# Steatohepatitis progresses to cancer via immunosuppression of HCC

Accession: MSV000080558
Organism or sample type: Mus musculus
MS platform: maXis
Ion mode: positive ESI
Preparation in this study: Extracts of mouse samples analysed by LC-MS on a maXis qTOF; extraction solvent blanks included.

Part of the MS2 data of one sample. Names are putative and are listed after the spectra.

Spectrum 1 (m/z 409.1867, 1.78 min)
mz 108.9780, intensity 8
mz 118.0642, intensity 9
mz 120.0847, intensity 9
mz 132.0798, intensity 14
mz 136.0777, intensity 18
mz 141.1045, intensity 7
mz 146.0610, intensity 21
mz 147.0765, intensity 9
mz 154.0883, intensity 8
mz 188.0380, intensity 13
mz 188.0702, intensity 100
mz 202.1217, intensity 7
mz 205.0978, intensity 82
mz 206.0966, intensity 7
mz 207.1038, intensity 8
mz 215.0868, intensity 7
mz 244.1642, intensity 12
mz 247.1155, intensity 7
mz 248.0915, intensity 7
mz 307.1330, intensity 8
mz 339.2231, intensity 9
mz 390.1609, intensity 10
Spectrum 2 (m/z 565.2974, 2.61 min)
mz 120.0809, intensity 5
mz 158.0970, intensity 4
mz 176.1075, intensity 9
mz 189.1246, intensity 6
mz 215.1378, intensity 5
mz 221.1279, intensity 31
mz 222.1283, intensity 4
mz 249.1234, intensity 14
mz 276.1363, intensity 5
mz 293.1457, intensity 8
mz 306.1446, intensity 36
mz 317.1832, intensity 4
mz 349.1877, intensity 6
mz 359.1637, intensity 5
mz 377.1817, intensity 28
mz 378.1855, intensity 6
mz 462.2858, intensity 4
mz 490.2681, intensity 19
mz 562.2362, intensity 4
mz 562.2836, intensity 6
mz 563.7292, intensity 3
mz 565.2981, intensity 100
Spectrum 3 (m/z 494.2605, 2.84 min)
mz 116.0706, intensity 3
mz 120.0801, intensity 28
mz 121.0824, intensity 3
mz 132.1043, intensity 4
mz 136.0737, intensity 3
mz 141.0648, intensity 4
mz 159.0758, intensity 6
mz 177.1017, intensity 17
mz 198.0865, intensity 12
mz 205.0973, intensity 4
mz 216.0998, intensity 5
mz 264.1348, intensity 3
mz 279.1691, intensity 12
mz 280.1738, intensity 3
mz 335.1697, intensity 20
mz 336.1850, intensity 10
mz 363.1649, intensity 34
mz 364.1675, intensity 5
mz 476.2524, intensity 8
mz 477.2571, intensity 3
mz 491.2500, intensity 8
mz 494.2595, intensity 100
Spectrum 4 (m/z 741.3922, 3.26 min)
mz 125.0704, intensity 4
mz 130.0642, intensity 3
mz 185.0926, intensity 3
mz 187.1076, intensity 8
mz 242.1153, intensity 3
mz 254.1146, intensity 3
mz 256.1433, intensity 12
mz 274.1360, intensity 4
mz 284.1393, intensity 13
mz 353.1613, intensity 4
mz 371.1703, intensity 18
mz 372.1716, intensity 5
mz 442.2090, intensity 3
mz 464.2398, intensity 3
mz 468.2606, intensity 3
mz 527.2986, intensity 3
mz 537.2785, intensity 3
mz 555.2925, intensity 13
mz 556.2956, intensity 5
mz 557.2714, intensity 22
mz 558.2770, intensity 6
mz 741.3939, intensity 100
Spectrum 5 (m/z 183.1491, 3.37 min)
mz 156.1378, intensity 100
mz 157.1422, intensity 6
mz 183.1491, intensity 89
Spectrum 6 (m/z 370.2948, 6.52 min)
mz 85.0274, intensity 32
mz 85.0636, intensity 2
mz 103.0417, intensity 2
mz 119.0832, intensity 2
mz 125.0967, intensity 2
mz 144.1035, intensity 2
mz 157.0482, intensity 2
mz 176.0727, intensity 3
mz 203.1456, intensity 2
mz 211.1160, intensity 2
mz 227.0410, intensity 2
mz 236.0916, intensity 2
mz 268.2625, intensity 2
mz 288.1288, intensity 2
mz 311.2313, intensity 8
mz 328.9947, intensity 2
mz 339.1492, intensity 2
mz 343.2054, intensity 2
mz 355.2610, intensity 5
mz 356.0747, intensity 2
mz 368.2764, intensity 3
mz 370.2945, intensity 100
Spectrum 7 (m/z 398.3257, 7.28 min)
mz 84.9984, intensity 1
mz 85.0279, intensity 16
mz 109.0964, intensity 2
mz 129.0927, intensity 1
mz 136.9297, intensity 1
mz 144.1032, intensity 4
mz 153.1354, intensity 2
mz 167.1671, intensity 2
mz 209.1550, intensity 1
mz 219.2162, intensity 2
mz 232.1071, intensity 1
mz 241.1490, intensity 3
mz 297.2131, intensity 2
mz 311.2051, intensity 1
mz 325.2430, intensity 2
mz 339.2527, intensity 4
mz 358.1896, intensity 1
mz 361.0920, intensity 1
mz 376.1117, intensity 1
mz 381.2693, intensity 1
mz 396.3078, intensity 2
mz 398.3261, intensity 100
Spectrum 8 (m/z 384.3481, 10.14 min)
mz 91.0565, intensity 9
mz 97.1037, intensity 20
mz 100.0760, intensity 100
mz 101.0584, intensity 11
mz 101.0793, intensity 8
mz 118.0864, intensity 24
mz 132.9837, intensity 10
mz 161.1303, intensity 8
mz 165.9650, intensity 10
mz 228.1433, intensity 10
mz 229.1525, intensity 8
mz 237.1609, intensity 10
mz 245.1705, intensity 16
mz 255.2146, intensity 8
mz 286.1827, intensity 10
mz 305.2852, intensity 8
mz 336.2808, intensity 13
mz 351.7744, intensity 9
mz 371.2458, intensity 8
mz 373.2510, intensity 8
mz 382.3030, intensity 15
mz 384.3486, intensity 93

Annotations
1 (409.1867): Composition C22H25N4O4+; not identified further.
Assigned peaks: 118.0642 C8H8N+; 132.0798 C9H10N+; 147.0765 C5H11N2O3+; 188.0702 C11H10NO2+; 202.1217 C13H16NO+; 205.0978 C11H13N2O2+; 206.0966 C15H12N+; 248.0915 C13H14NO4+; 307.1330 C20H19O3+
2 (565.2974): C26H41N6O8+; most likely C26H40N6O8 as [M+H]+. No structure assigned.
Assigned peaks: 120.0809 C8H10N+; 158.0970 C11H12N+; 176.1075 C11H14NO+; 221.1279 C12H17N2O2+; 249.1234 C13H17N2O3+; 293.1457 C10H21N4O6+; 306.1446 C15H20N3O4+; 377.1817 C18H25N4O5+; 565.2981 precursor
3 (494.2605): C23H36N5O7+; most likely C23H35N5O7 as [M+H]+. No structure assigned. Class: Polypeptides.
Assigned peaks: 116.0706 C5H10NO2+; 120.0801 C8H10N+; 141.0648 C6H9N2O2+; 159.0758 C6H11N2O3+; 177.1017 C10H13N2O+; 198.0865 C8H12N3O3+; 205.0973 C11H13N2O2+; 264.1348 C13H18N3O3+; 279.1691 C15H23N2O3+; 335.1697 C16H23N4O4+; 363.1649 C17H23N4O5+; 494.2595 precursor
4 (741.3922): C36H53N8O9+; most likely C36H52N8O9 as [M+H]+. No structure assigned. Class: Polypeptides.
Assigned peaks: 125.0704 C6H9N2O+; 130.0642 C9H8N+; 185.0926 C8H13N2O3+; 187.1076 C8H15N2O3+; 242.1153 C11H12N7+; 254.1146 C12H12N7+; 256.1433 C15H18N3O+; 274.1360 C6H20N5O7+; 284.1393 C16H18N3O2+; 353.1613 C19H21N4O3+; 741.3939 precursor
5 (183.1491): C10H19N2O+; most likely C10H18N2O as [M+H]+. No structure assigned.
Assigned peaks: 156.1378 C9H18NO+ loss of HCN; 183.1491 precursor
6 (370.2948): Composition C21H40NO4+; not identified further.
Assigned peaks: 85.0274 C4H5O2+; 125.0967 C8H13O+; 268.2625 C17H34NO+; 370.2945 precursor
7 (398.3257): Composition C23H44NO4+; not identified further.
Assigned peaks: 85.0279 C4H5O2+; 339.2527 C20H35O4+ loss of C3H9N; 398.3261 precursor
8 (384.3481): Composition C23H46NO3+; not identified further.
Assigned peaks: 100.0760 C5H10NO+; 118.0864 C5H12NO2+; 384.3486 precursor
